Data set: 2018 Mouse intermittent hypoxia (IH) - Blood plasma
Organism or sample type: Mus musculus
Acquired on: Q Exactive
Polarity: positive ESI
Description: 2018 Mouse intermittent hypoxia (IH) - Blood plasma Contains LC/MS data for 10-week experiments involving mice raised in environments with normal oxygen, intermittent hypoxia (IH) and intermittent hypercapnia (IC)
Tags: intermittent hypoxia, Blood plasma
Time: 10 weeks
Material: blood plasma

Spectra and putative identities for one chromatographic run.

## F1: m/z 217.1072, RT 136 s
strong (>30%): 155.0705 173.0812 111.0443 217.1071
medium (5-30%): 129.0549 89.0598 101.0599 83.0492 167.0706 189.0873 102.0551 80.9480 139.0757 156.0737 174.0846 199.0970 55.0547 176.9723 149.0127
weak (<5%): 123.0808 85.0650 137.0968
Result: Fragments: 173.0812 C8H13O4+, 155.0705 C8H11O3+, 129.0549 C6H9O3+, 111.0443 C6H7O2+. Ion formula C10H17O5+; adduct and structure open. Confidence 0.99.

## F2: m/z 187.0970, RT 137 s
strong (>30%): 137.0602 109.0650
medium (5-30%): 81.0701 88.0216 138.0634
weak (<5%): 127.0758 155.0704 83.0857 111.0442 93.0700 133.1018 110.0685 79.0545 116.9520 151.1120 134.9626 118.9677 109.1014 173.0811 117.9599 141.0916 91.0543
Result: C9H15O4+; most likely C9H14O4 as [M+H]+. No structure assigned. Confidence 0.94.

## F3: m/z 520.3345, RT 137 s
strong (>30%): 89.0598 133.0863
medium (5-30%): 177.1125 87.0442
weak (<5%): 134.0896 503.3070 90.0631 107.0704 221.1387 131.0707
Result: Losses: H3N (ammonia) to 503.3070. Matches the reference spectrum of undecaethylene glycol. Formula C22H46O12, ion [M+NH4]+, structure OCCOCCOCCOCCOCCOCCOCCOCCOCCOCCOCCO.

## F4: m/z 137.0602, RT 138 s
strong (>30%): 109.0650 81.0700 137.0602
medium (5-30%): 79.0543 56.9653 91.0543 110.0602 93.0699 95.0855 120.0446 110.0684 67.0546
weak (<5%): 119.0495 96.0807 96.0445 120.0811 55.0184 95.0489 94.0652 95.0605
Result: Fragment formulas: 109.0650 C7H9O+, 93.0699 C7H9+, 91.0543 C7H7+, 81.0700 C6H9+, 79.0543 C6H7+, 67.0546 C5H7+. Ion formula C8H9O2+; adduct and structure open. Confidence 1.00.

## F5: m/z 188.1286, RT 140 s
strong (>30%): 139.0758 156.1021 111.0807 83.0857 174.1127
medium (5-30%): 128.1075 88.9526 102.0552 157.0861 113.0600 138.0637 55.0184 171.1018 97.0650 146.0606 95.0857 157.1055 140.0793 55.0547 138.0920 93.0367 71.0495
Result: Tentative composition C9H18NO3+. Confidence 0.78.
Structure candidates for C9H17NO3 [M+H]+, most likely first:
  methyl 8-amino-8-oxooctanoate, COC(=O)CCCCCCC(N)=O, p=0.13
  not listed, p=0.87
